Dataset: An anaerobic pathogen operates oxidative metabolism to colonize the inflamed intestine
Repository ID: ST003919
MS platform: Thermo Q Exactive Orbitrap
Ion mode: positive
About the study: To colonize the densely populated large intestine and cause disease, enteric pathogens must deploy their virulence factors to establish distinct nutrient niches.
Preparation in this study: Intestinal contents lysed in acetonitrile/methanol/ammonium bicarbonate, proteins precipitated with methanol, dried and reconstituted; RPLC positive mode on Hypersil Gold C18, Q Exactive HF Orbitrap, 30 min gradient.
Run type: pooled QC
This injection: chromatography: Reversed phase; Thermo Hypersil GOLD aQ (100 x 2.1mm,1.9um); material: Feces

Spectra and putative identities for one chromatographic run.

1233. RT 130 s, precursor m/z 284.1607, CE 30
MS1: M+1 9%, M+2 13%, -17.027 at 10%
70.0288;7 <C3H4NO+>, 70.0652;82 <C4H8N+>, 72.0808;91 <C4H10N+>, 82.0655;9 <C5H8N+>, 84.0813;18 <C5H10N+>, 110.0962;8 <C7H12N+>, 116.0705;53 <C5H10NO2+>, 141.1023;42 <C7H13N2O+>, 151.0617;39, 152.0660;41 <C3H10N3O4+>, 169.0974;71 <C8H13N2O2+>, 187.1081;19 <C8H15N2O3+ loss of C5H7NO>, 213.0875;7 <C9H13N2O4+ loss of C4H9N>, 238.1185;15 <C11H16N3O3+ loss of C2H6O>, 256.1284;10 <C11H18N3O4+ loss of C2H4>, 266.1124;7, 267.1339;48 <C13H19N2O4+ loss of NH3>, 284.1604;100 <C13H22N3O4+ (precursor)>
Result: Ion C13H22N3O4+, likely [M+H]+ of C13H21N3O4; structure open. (p = 0.82)

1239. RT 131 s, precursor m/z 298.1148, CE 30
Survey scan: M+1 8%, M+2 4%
70.0652;3, 84.0814;2, 152.0568;100 <C5H6N5O+>, 221.1291;2
Result: Composition C11H16N5O5+; not identified further. (p = 1.00)

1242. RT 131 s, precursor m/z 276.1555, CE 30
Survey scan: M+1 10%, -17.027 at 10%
60.0446;21 <C2H6NO+>, 70.0287;2, 70.0653;6 <C4H8N+>, 72.0809;26 <C4H10N+>, 84.0444;2, 84.0814;8 <C5H10N+>, 86.0967;3, 87.0556;11 <C3H7N2O+>, 116.0705;2, 118.0863;32 <C5H12NO2+>, 131.0816;100 <C5H11N2O2+>, 136.0755;4 <C8H10NO+>, 143.1176;4, 159.0766;82 <C6H11N2O3+>, 189.1237;15 <C8H17N2O3+ loss of C3H5NO2>, 230.1393;2, 272.1706;2, 276.1558;5 <C11H22N3O5+ (precursor)>
Result: Ion C11H22N3O5+, likely [M+H]+ of C11H21N3O5; structure open. Class: Carboxylic acids and derivatives. (p = 0.98).
Candidates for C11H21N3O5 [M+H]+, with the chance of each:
- Ser-Ala-Val, CC(NC(=O)C(N)CO)C(=O)NC(C(=O)O)C(C)C 41%
- Ala-Ser-Val, CC(N)C(=O)NC(CO)C(=O)NC(C(=O)O)C(C)C 3%
- something else 56%

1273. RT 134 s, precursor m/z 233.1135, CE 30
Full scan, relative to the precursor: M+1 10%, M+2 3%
55.0545;3, 70.0288;32 <C3H4NO+>, 70.0652;11 <C4H8N+>, 72.0808;76 <C4H10N+>, 74.0237;21 <C2H4NO2+>, 84.0813;4, 88.0398;5 <C3H6NO2+>, 116.0342;2, 116.0707;4 <C5H10NO2+>, 118.0863;39 <C5H12NO2+>, 120.0807;2, 141.1024;11 <C7H13N2O+ loss of C2H4O4>, 169.0970;3, 170.0815;4, 187.1079;100 <C8H15N2O3+ loss of CH2O2>, 213.1236;4, 215.1030;8 <C9H15N2O4+ loss of H2O>, 233.1135;57 <C9H17N2O5+ (precursor)>
Result: Composition C9H17N2O5+; not identified further. (p = 1.00)

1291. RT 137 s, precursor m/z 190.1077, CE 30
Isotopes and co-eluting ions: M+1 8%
60.0447;6 <C2H6NO+>, 84.0813;27 <C5H10N+>, 85.0653;29 <C5H9O+>, 86.0970;12 <C5H12N+>, 87.1002;17, 102.0915;46 <C5H12NO+ loss of C3H4O3>, 120.0810;4, 144.1021;100 <C7H14NO2+ loss of CH2O2>, 148.0970;22 <C6H14NO3+ loss of C2H2O>, 190.1076;11 <C8H16NO4+ (precursor)>
Result: Composition C8H16NO4+; not identified further. (p = 1.00)

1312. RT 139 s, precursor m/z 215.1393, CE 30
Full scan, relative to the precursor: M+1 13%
55.0544;3 <C4H7+>, 70.0653;11 <C4H8N+ pyrrolinium (proline/pyrrolidine immonium)>, 72.0808;55 <C4H10N+ valine immonium>, 84.0814;7 <C5H10N+>, 86.0968;3 <C5H12N+>, 98.0602;7, 116.0706;100 <C5H10NO2+ (*N1CCCC1C(=O)O)>, 126.0550;3, 126.0913;3, 169.0616;4, 169.1168;4, 215.1405;32 <C10H19N2O3+ (precursor)>
Result: [M+H]+ of Valylproline (C10H18N2O3); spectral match. CC(C)C(N)C(=O)N1CCCC1C(=O)O Stereochemistry is not determined.

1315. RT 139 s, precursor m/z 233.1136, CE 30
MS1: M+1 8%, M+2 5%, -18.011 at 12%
70.0289;21 <C3H4NO+>, 70.0653;16 <C4H8N+>, 72.0808;64 <C4H10N+>, 74.0237;6 <C2H4NO2+>, 84.0813;8 <C5H10N+>, 88.0398;33 <C3H6NO2+>, 116.0706;4 <C5H10NO2+>, 118.0863;49 <C5H12NO2+>, 127.0867;10 <C6H11N2O+>, 142.0868;9 <C7H12NO2+ loss of C2H5NO3>, 152.0708;39 <C8H10NO2+ loss of CH7NO3>, 169.0981;5 <C8H13N2O2+ loss of CH2O2 + H2O>, 170.0817;5 <C8H12NO3+ loss of CH5NO2>, 187.1080;100 <C8H15N2O3+ loss of CH2O2>, 198.0762;37 <C9H12NO4+ loss of H2O + NH3>, 213.1222;7, 215.1032;17 <C9H15N2O4+ loss of H2O>, 233.1141;40 <C9H17N2O5+ (precursor)>
Result: Composition C9H17N2O5+; not identified further. (p = 1.00)

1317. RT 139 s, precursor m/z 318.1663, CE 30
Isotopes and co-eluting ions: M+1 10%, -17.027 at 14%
56.0498;3, 69.0699;4 <C5H9+>, 70.0653;4 <C4H8N+>, 72.0808;7 <C4H10N+>, 84.0813;5 <C5H10N+>, 86.0969;100 <C5H12N+>, 88.0398;3, 90.0555;4, 104.0530;3, 129.1022;2 <C6H13N2O+>, 170.0448;4, 183.1131;5, 187.0720;3 <C7H11N2O4+>, 201.1237;12, 205.0822;25 <C7H13N2O5+>, 229.1186;38, 318.1651;14 <C13H24N3O6+ (precursor)>
Result: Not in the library, but it fragments like Leu-Glu (CC(C)CC(N)C(=O)NC(CCC(=O)O)C(=O)O) offset by +57.0215 = +C2H3NO. Formula C13H23N3O6, [M+H]+. The formula is firmer than the structure.
